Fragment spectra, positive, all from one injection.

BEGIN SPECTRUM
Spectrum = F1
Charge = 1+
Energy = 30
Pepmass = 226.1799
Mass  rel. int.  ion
73.962  20
81.070  79  C6H9+
83.086  26  C6H11+
83.993  21
87.044  20  C4H7O2+
93.070  33  C7H9+
95.086  77  C7H11+
107.086  65  C8H11+
131.070  24
131.085  25  C10H11+ (loss of C3H13NO2)
163.148  56  C12H19+ (loss of CH5NO2)
173.132  100  C13H17+ (loss of 2 H2O + NH3)
180.174  50  C12H22N+ (loss of CH2O2)
181.158  22
181.170  47
191.142  25  C13H19O+ (loss of H2O + NH3)
208.169  21  C13H22NO+ (loss of H2O)
209.153  29  C13H21O2+ (loss of NH3)
214.083  27
214.096  88
214.270  27
226.180  77  precursor
END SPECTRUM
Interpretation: The ion is C13H24NO2+. (p = 0.98). tR 1345 s.

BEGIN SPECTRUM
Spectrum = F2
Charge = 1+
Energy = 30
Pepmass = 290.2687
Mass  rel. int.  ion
54.908  6
54.945  7
55.893  6
58.066  9  C3H8N+
74.060  15  C3H8NO+
104.892  7
122.081  10  C4H12NO3+
218.929  6
242.247  30  C15H32NO+ (loss of CH4O2)
290.268  100  precursor
END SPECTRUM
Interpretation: The ion is C16H36NO3+. Class: Organonitrogen compounds. (p = 0.99). tR 1346 s.
Structure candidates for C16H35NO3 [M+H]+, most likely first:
N,N-bis(2-hydroxyethyl)dodecan-1-amine oxide, CCCCCCCCCCCC[N+]([O-])(CCO)CCO: 0.32
not listed: 0.68

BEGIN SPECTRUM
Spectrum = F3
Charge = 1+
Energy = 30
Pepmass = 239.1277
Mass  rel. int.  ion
57.034  6  C3H5O+
59.050  52  C3H7O+
83.994  5
89.060  100  C4H9O2+
105.034  60  C7H5O+
127.150  5
133.086  26  C6H13O3+
148.015  5
163.075  75  C10H11O2+ (loss of C3H8O2)
194.116  8
211.928  36
211.940  11
239.124  5
END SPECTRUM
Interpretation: Likely formula C13H18O4 ([M+H]+, ion C13H19O4+). (p = 0.91). tR 1352 s.
Structure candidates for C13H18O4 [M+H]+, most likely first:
2-[2-(2-methoxyethoxy)ethoxy]-1-phenylethanone, COCCOCCOCC(=O)c1ccccc1: 0.14
1-(2-hydroxypropoxy)propan-2-yl benzoate, CC(O)COCC(C)OC(=O)c1ccccc1: 0.09
not listed: 0.77

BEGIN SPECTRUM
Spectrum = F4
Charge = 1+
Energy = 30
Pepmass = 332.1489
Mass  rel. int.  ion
91.055  8  C7H7+
112.994  7
136.066  5
149.033  5
149.059  100  C9H9O2+
165.822  5
175.837  5
195.971  7
212.001  17
212.017  25
212.029  6
240.268  11
END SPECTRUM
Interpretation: The ion is C18H22NO5+. (p = 0.93). tR 1353 s.

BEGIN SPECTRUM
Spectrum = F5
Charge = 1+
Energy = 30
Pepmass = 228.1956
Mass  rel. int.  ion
67.055  20  C5H7+
69.070  26  C5H9+
71.050  12  C4H7O+
81.070  45  C6H9+
83.086  46  C6H11+
93.070  10  C7H9+
95.086  100  C7H11+
97.065  16  C6H9O+
97.101  31  C7H13+
109.101  80  C8H13+
111.081  14  C7H11O+
119.085  20  C9H11+
123.117  12  C9H15+
133.101  21  C10H13+ (loss of C3H13NO2)
135.117  9  C10H15+ (loss of C3H11NO2)
146.038  13
147.116  19  C11H15+ (loss of C2H11NO2)
149.060  10
151.148  18  C11H19+ (loss of C2H7NO2)
175.148  74  C13H19+ (loss of 2 H2O + NH3)
193.158  31  C13H21O+ (loss of H2O + NH3)
210.185  10  C13H24NO+ (loss of H2O)
END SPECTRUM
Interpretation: The ion is C13H26NO2+. Class: Fatty Acyls. (p = 1.00). tR 1354 s.

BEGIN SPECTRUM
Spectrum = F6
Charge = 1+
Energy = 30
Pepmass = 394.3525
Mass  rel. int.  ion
85.102  13  C6H13+
89.060  100
107.070  12  C4H11O3+
133.086  57
151.096  19  C6H15O4+
177.112  17
195.122  69  C8H19O5+
211.201  31
211.213  77
253.819  12
255.924  10
385.121  12
END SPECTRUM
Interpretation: Likely formula C21H44O5 ([M+NH4]+, ion C21H48NO5+). Class: Organooxygen compounds. (p = 0.93). tR 1354 s.
Structure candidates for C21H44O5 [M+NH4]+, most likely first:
2-[2-[2-(2-tridecoxyethoxy)ethoxy]ethoxy]ethanol, CCCCCCCCCCCCCOCCOCCOCCOCCO: 0.09
2-[2-[2-(2-tridecan-7-yloxyethoxy)ethoxy]ethoxy]ethanol, CCCCCCC(CCCCCC)OCCOCCOCCOCCO: 0.06
CCCCCCCCCCCC(C)OCCOCCOCCOCCO (in silico): 0.04
not listed: 0.81

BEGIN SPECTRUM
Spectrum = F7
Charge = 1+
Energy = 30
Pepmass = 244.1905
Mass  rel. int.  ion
67.055  23  C5H7+
81.070  48  C6H9+
83.086  55  C6H11+
84.960  23
93.070  19  C7H9+
95.086  28  C7H11+
97.101  27  C7H13+
107.086  24  C8H11+
107.967  45
109.101  22  C8H13+
121.101  33  C9H13+
154.122  33  C9H16NO+ (loss of C4H10O2)
163.148  65  C12H19+ (loss of CH7NO3)
179.006  19
180.174  44  C12H22N+ (loss of CH2O2 + H2O)
181.159  61  C12H21O+ (loss of CH5NO2)
209.153  30  C13H21O2+ (loss of H2O + NH3)
226.180  100  C13H24NO2+ (loss of H2O)
END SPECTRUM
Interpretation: Likely formula C13H25NO3 ([M+H]+, ion C13H26NO3+). (p = 0.91). tR 1355 s.
Structure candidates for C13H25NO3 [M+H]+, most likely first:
13-amino-13-oxotridecanoic acid, NC(=O)CCCCCCCCCCCC(=O)O (in silico): 0.12
not listed: 0.88

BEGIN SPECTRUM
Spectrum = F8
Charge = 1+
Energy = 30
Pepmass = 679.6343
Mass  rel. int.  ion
57.070  12  C4H9+
69.045  12  C3H5N2+
71.086  9  C5H11+
75.027  13
81.070  12  C6H9+
83.086  17  C6H11+
93.037  15
95.086  16  C7H11+
97.102  11  C7H13+
100.112  100  C6H14N+
167.055  10
193.225  9
226.232  8
275.809  9
327.247  9
364.357  19  C24H46NO+
379.368  10  C24H47N2O+
381.383  79
397.378  61
397.451  9  C26H57N2+
521.792  9
603.535  9
END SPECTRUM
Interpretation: The ion is C42H83N2O4+. (p = 0.95). tR 1362 s.

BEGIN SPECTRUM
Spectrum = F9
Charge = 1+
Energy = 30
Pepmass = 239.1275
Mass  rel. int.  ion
57.034  8  C3H5O+
59.050  57  C3H7O+
89.060  100  C4H9O2+
105.034  78  C7H5O+
133.086  37  C6H13O3+
163.075  78  C10H11O2+ (loss of C3H8O2)
182.948  9
213.748  34
END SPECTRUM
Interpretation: Likely formula C13H18O4 ([M+H]+, ion C13H19O4+). (p = 0.93). tR 1363 s.
Structure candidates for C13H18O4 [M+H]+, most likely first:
2-[2-(2-methoxyethoxy)ethoxy]-1-phenylethanone, COCCOCCOCC(=O)c1ccccc1: 0.14
1-(2-hydroxypropoxy)propan-2-yl benzoate, CC(O)COCC(C)OC(=O)c1ccccc1: 0.09
not listed: 0.77

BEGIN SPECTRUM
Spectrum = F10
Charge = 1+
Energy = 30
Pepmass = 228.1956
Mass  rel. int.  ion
55.055  14  C4H7+
67.055  21  C5H7+
69.070  23  C5H9+
81.070  40  C6H9+
83.086  60  C6H11+
85.065  12  C5H9O+
93.070  15  C7H9+
95.086  100  C7H11+
97.065  13  C6H9O+
97.101  42  C7H13+
109.101  75  C8H13+
111.081  13  C7H11O+
119.086  18  C9H11+
133.101  27  C10H13+ (loss of C3H13NO2)
137.096  11
146.038  10
147.116  18  C11H15+ (loss of C2H11NO2)
149.059  13
149.132  12  C11H17+ (loss of C2H9NO2)
151.148  18  C11H19+ (loss of C2H7NO2)
175.148  91  C13H19+ (loss of 2 H2O + NH3)
193.159  31  C13H21O+ (loss of H2O + NH3)
END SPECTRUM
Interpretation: The ion is C13H26NO2+. Class: Fatty Acyls. (p = 1.00). tR 1364 s.

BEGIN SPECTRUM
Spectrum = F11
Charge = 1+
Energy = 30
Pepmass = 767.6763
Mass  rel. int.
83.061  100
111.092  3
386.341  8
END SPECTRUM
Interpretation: Unassigned. tR 1365 s.

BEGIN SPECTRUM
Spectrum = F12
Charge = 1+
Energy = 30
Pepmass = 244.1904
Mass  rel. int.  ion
55.055  26  C4H7+
81.070  55  C6H9+
83.086  66  C6H11+
84.960  30
95.086  63  C7H11+
97.065  32  C6H9O+
97.101  65  C7H13+
107.086  29  C8H11+
107.967  51
121.101  54  C9H13+
128.985  23
142.050  32
154.122  42  C9H16NO+ (loss of C4H10O2)
163.148  96  C12H19+ (loss of CH7NO3)
180.174  28  C12H22N+ (loss of CH2O2 + H2O)
181.158  67  C12H21O+ (loss of CH5NO2)
184.133  26  C10H18NO2+ (loss of C3H8O)
204.909  28
208.169  31  C13H22NO+ (loss of 2 H2O)
210.243  33
226.180  100  C13H24NO2+ (loss of H2O)
END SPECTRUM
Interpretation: Likely formula C13H25NO3 ([M+H]+, ion C13H26NO3+). (p = 0.90). tR 1365 s.
Structure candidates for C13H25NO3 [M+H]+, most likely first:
12-formamidododecanoic acid, O=CNCCCCCCCCCCCC(=O)O: 0.08
N-Undecanoylglycine, CCCCCCCCCCC(=O)NCC(=O)O: 0.08
13-amino-13-oxotridecanoic acid, NC(=O)CCCCCCCCCCCC(=O)O (in silico): 0.03
not listed: 0.81

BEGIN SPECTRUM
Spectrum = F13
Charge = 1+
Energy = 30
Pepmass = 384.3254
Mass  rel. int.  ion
73.050  10
74.943  9
81.070  12  C6H9+
95.086  15  C7H11+
97.065  12  C6H9O+
97.077  11
105.070  100  C8H9+
117.070  55  C9H9+
131.085  70  C10H11+
145.101  18  C11H13+
173.132  12  C13H17+
219.232  10
225.752  11
266.857  10
309.002  10
355.297  18
384.325  71  precursor
END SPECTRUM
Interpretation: The ion is C26H42NO+. (p = 0.99). tR 1365 s.

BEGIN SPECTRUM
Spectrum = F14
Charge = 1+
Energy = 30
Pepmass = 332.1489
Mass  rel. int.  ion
58.066  5
64.081  5
87.123  5
91.055  8  C7H7+
113.146  5
149.060  100  C9H9O2+
181.818  5
211.992  6
212.004  32
212.019  8
224.256  5
240.268  8
END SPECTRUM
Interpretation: The ion is C18H22NO5+. (p = 0.93). tR 1366 s.

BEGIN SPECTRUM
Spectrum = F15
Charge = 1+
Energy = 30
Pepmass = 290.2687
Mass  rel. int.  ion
74.061  8  C3H8NO+
122.081  10  C4H12NO3+
242.247  23  C15H32NO+ (loss of CH4O2)
278.698  5
290.268  100  precursor
END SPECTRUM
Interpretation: The ion is C16H36NO3+. (p = 0.94). tR 1368 s.

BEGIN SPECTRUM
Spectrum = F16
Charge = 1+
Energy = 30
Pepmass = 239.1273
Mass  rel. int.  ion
59.050  61  C3H7O+
89.060  100  C4H9O2+
105.034  86  C7H5O+
133.086  43  C6H13O3+
163.075  98  C10H11O2+ (loss of C3H8O2)
178.014  9
213.047  26
213.061  22
END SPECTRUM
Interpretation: Likely formula C13H18O4 ([M+H]+, ion C13H19O4+). (p = 0.94). tR 1374 s.
Structure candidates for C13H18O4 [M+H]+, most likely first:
2-[2-(2-methoxyethoxy)ethoxy]-1-phenylethanone, COCCOCCOCC(=O)c1ccccc1: 0.14
1-(2-hydroxypropoxy)propan-2-yl benzoate, CC(O)COCC(C)OC(=O)c1ccccc1: 0.09
not listed: 0.77

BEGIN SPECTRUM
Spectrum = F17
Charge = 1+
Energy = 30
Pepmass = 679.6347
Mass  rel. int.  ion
57.071  22  C4H9+
69.045  21  C3H5N2+
71.086  22  C5H11+
75.026  10
81.070  15  C6H9+
83.086  17  C6H11+
93.037  18
95.086  11  C7H11+
97.101  9  C7H13+
100.112  100  C6H14N+
109.101  12  C8H13+
166.060  9
211.019  93
273.866  9
304.152  9
364.357  16
379.365  10
380.666  10
381.384  64  C24H49N2O+
397.379  67  C24H49N2O2+
397.405  11  C26H53O2+
474.944  9
END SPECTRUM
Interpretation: The ion is C42H83N2O4+. (p = 0.95). tR 1374 s.

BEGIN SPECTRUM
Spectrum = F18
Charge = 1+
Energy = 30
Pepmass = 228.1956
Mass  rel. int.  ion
55.055  11  C4H7+
67.055  17  C5H7+
69.070  17  C5H9+
81.070  33  C6H9+
83.086  48  C6H11+
93.070  10  C7H9+
95.086  100  C7H11+
97.065  10  C6H9O+
97.101  37  C7H13+
107.086  9  C8H11+
109.101  56  C8H13+
111.081  14  C7H11O+
119.086  20  C9H11+
121.101  9  C9H13+
133.101  25  C10H13+ (loss of C3H13NO2)
146.038  11
147.117  12  C11H15+ (loss of C2H11NO2)
149.132  10  C11H17+ (loss of C2H9NO2)
151.148  18  C11H19+ (loss of C2H7NO2)
175.148  77  C13H19+ (loss of 2 H2O + NH3)
193.158  22  C13H21O+ (loss of H2O + NH3)
211.066  35
END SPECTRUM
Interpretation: The ion is C13H26NO2+. Class: Fatty Acyls. (p = 1.00). tR 1375 s.

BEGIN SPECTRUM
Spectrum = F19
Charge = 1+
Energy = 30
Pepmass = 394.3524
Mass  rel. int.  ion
71.086  9  C5H11+
73.091  9
89.060  100
107.070  14  C4H11O3+
133.086  55
134.109  11  C10H14+•
177.112  9
192.165  10
195.122  79  C8H19O5+
215.149  10
END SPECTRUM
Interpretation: Likely formula C21H44O5 ([M+NH4]+, ion C21H48NO5+). Class: Organooxygen compounds. (p = 0.96). tR 1375 s.
Structure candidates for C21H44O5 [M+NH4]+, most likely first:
2-[2-[2-(2-tridecoxyethoxy)ethoxy]ethoxy]ethanol, CCCCCCCCCCCCCOCCOCCOCCOCCO: 0.09
2-[2-[2-(2-tridecan-7-yloxyethoxy)ethoxy]ethoxy]ethanol, CCCCCCC(CCCCCC)OCCOCCOCCOCCO: 0.06
CCCCCCCCCCCC(C)OCCOCCOCCOCCO (in silico): 0.04
not listed: 0.81

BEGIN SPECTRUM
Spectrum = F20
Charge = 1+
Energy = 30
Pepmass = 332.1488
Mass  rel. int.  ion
77.094  4
91.055  9  C7H7+
147.055  6
149.059  100  C9H9O2+
211.996  9
212.009  35
END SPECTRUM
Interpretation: The ion is C18H22NO5+. (p = 0.93). tR 1377 s.

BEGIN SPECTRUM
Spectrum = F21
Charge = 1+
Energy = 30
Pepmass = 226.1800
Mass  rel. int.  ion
67.055  28  C5H7+
81.070  73  C6H9+
85.065  21  C5H9O+
87.044  39  C4H7O2+
93.070  23  C7H9+
95.086  76  C7H11+
97.101  37  C7H13+
107.086  45  C8H11+
121.101  35  C9H13+
131.070  37
131.085  56  C10H11+ (loss of C3H13NO2)
147.116  24  C11H15+ (loss of C2H9NO2)
163.148  55  C12H19+ (loss of CH5NO2)
173.132  91  C13H17+ (loss of 2 H2O + NH3)
179.926  20
180.174  67  C12H22N+ (loss of CH2O2)
181.169  63
191.142  44
195.122  40
208.169  24  C13H22NO+ (loss of H2O)
209.153  26  C13H21O2+ (loss of NH3)
226.179  100  precursor
END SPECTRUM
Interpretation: The ion is C13H24NO2+. (p = 0.98). tR 1378 s.

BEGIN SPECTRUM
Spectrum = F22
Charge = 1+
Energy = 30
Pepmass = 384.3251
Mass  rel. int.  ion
97.101  13  C7H13+
105.070  100  C8H9+
117.070  56  C9H9+
131.085  75  C10H11+
137.888  13
145.101  46  C11H13+
187.148  16  C14H19+
215.178  16
255.869  12
342.398  16
355.299  24
367.300  17  C26H39O+ (loss of NH3)
384.325  87  precursor
END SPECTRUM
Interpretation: The ion is C26H42NO+. (p = 0.99). tR 1379 s.

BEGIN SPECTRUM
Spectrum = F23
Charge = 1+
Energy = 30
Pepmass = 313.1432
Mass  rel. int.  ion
51.046  6
91.055  100  C7H7+
94.023  6
95.086  8  C7H11+
97.102  9  C7H13+
149.023  33  C8H5O3+
258.014  7
END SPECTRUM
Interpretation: The ion is C19H21O4+. Class: Benzene and substituted derivatives. (p = 1.00). tR 1382 s.

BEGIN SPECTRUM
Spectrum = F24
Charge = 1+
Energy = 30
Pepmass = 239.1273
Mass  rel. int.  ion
55.905  6
59.050  56  C3H7O+
89.060  100  C4H9O2+
105.034  70  C7H5O+
133.086  42  C6H13O3+
163.075  72  C10H11O2+ (loss of C3H8O2)
203.181  7
210.042  20
210.050  40
210.062  71
221.166  8
229.197  7
END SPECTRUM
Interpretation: Likely formula C13H18O4 ([M+H]+, ion C13H19O4+). Class: Benzene and substituted derivatives. (p = 0.91). tR 1384 s.

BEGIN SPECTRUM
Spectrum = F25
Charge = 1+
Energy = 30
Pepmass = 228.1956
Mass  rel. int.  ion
55.055  14  C4H7+
67.055  21  C5H7+
69.070  28  C5H9+
71.050  12  C4H7O+
81.070  41  C6H9+
83.086  53  C6H11+
93.070  17  C7H9+
95.086  100  C7H11+
97.065  18  C6H9O+
97.101  43  C7H13+
107.085  10  C8H11+
109.101  73  C8H13+
111.081  13  C7H11O+
119.085  20  C9H11+
133.101  30  C10H13+ (loss of C3H13NO2)
137.096  14
146.038  12
147.117  17  C11H15+ (loss of C2H11NO2)
151.148  17  C11H19+ (loss of C2H7NO2)
175.148  85  C13H19+ (loss of 2 H2O + NH3)
193.158  27  C13H21O+ (loss of H2O + NH3)
211.169  12  C13H23O2+ (loss of NH3)
END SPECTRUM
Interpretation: The ion is C13H26NO2+. Class: Fatty Acyls. (p = 1.00). tR 1385 s.

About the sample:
Acquired on: Thermo Q Exactive HF-X Orbitrap
This injection: method: reversed phase C30, polarity switching; run type: pooled QC; chromatography: Reversed phase; Thermo Accucore C30 (150 x 2.1 mm, 2.6 µm); material: Blood (plasma); sec fraction: QC Pool; sample source: Plasma VLDL Fraction
Title: Lipidomics characterization from plasma VLDL fractions isolated from human PNPLA3 wild type and human PNPLA3(I148M) knock in mice.
